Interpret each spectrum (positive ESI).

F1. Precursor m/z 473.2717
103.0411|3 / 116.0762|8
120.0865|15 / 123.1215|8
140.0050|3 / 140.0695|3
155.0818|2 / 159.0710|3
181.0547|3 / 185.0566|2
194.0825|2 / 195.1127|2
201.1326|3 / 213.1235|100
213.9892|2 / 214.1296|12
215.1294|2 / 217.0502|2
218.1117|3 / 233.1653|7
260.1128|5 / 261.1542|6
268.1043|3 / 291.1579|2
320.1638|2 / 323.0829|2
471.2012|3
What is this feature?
Likely formula C25H36N4O5 ([M+H]+, ion C25H37N4O5+). Class: Polypeptides. RT 179 s.
Chance of each structure for C25H36N4O5 [M+H]+: Ile-Phe-Pro-Pro, CCC(C)C(N)C(=O)NC(Cc1ccccc1)C(=O)N1CCCC1C(=O)N1CCCC1C(=O)O 0.11; CCC(C)C(NC(=O)C(N)Cc1ccccc1)C(=O)N1CCCC1C(=O)N1CCCC1C(=O)O (in silico) 0.11; CC(C)CC(NC(=O)C(N)Cc1ccccc1)C(=O)N1CCCC1C(=O)N1CCCC1C(=O)O (in silico) 0.09; none of these 0.69
Peak formulas, by exact mass: 213.1235: C10H17N2O3+; 233.1653: C14H21N2O+

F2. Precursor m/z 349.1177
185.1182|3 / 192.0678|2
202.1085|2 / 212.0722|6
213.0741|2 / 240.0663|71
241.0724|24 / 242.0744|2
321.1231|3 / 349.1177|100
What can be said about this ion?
Likely formula C20H16N2O4 ([M+H]+, ion C20H17N2O4+). RT 192 s.
Peak formulas, by exact mass: 212.0722: C13H10NO2+; 240.0663: C14H10NO3+; 321.1231: C19H17N2O3+ (loss of CO); 349.1177: C20H17N2O4+ precursor

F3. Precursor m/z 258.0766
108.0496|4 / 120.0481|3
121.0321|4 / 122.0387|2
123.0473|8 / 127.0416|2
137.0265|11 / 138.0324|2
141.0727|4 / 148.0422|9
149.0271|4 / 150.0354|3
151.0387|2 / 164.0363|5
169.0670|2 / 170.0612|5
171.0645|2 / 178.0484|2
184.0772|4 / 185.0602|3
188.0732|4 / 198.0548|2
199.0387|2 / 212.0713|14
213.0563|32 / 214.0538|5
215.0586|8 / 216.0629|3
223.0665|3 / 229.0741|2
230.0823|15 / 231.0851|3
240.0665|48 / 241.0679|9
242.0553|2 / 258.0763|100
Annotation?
Likely formula C14H11NO4 ([M+H]+, ion C14H12NO4+). RT 193 s.
Chance of each structure for C14H11NO4 [M+H]+: Clitocybin A, O=C1c2cc(O)cc(O)c2CN1c1ccc(O)cc1 0.15; none of these 0.85
Peak formulas, by exact mass: 151.0387: C8H7O3+; 164.0363: C8H6NO3+ (loss of C6H6O); 170.0612: C11H8NO+ (loss of C3H4O3); 184.0772: C12H10NO+ (loss of C2H2O3); 185.0602: C12H9O2+ (loss of C2H3NO2); 198.0548: C12H8NO2+ (loss of C2H4O2); 199.0387: C12H7O3+ (loss of C2H5NO); 212.0713: C13H10NO2+ (loss of CH2O2); 213.0563: C13H9O3+ (loss of CH3NO); 230.0823: C13H12NO3+ (loss of CO); 240.0665: C14H10NO3+ (loss of H2O); 258.0763: C14H12NO4+ precursor

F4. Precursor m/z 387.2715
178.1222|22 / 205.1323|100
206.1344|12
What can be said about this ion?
The ion is C20H36N4NaO2+. RT 209 s.
Peak formulas, by exact mass: 205.1323: C10H18N2NaO+

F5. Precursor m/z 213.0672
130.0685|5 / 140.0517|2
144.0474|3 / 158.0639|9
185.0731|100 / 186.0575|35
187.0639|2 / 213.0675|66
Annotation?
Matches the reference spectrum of 2-Amino-3H-phenoxazin-3-one. Formula C12H8N2O2, ion [M+H]+, structure Nc1cc2nc3ccccc3oc-2cc1=O. Class: Organoheterocyclic compounds > Benzoxazines. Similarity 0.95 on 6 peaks. RT 234 s.
Peak formulas, by exact mass: 185.0731: C11H9N2O+ (loss of CO); 186.0575: C11H8NO2+ (loss of HCN); 213.0675: C12H9N2O2+ precursor

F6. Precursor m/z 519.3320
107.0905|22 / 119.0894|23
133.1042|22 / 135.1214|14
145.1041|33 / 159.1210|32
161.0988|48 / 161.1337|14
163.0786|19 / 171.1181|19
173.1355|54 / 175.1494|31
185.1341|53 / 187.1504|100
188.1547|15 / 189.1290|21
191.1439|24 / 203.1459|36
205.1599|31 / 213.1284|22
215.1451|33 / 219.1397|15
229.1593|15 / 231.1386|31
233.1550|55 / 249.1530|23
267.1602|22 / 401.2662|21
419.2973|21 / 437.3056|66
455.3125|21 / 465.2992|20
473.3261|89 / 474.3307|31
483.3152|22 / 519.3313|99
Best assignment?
Likely formula C30H46O7 ([M+H]+, ion C30H47O7+). RT 245 s.
Peak formulas, by exact mass: 161.1337: C12H17+; 171.1181: C13H15+; 175.1494: C13H19+; 185.1341: C14H17+; 187.1504: C14H19+; 189.1290: C13H17O+; 191.1439: C13H19O+; 205.1599: C14H21O+; 213.1284: C15H17O+; 215.1451: C15H19O+; 219.1397: C14H19O2+; 229.1593: C16H21O+; 231.1386: C15H19O2+; 233.1550: C15H21O2+; 267.1602: C15H23O4+; 419.2973: C29H39O2+; 437.3056: C29H41O3+ (loss of CH6O4); 465.2992: C30H41O4+ (loss of 3 H2O); 473.3261: C29H45O5+ (loss of CH2O2); 483.3152: C30H43O5+ (loss of 2 H2O); 519.3313: C30H47O7+ precursor

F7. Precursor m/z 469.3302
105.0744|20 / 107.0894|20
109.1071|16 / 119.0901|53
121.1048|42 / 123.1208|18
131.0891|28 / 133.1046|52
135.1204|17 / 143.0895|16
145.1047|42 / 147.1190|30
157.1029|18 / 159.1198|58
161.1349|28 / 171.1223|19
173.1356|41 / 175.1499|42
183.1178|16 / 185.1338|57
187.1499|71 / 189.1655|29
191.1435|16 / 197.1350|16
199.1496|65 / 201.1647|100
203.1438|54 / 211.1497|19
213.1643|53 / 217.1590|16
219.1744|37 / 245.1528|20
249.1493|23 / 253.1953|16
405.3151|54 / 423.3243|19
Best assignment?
The ion is C30H45O4+. Class: Prenol lipids. RT 273 s.
Peak formulas, by exact mass: 157.1029: C12H13+; 175.1499: C13H19+; 183.1178: C14H15+; 185.1338: C14H17+; 187.1499: C14H19+; 189.1655: C14H21+; 191.1435: C13H19O+; 197.1350: C15H17+; 199.1496: C15H19+; 201.1647: C15H21+; 203.1438: C14H19O+; 211.1497: C16H19+; 213.1643: C16H21+; 217.1590: C15H21O+; 219.1744: C15H23O+; 249.1493: C15H21O3+; 253.1953: C19H25+; 405.3151: C29H41O+ (loss of CH2O2 + H2O)

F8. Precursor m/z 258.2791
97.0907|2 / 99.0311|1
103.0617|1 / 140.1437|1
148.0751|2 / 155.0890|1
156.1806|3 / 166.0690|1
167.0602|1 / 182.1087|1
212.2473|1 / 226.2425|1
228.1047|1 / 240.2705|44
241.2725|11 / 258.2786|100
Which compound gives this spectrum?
The ion is C16H36NO+. RT 350 s.
Chance of each structure for C16H35NO [M+H]+: 14-(dimethylamino)tetradecan-2-ol, CC(O)CCCCCCCCCCCCN(C)C 0.11; 1-(tridecylamino)propan-2-ol, CCCCCCCCCCCCCNCC(C)O 0.06; 1-aminohexadecan-2-ol, CCCCCCCCCCCCCCC(O)CN 0.05; none of these 0.78
Peak formulas, by exact mass: 240.2705: C16H34N+ (loss of H2O); 258.2786: C16H36NO+ precursor

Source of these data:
Source: Trachymyrmex septentrionalis
Instrument: impact
Study design: Extracts of Trachymyrmex septentrionalis fungus garden and ants (adults, and treated groups) colonized or treated with three Trichoderma strains, compared with PBS control. The design aims to profile metabolites produced by Trichoderma in fungus gardens.
Treatment: Trichoderma sp. JKS1884
Extract: dichloromethane-methanol 2:1
Data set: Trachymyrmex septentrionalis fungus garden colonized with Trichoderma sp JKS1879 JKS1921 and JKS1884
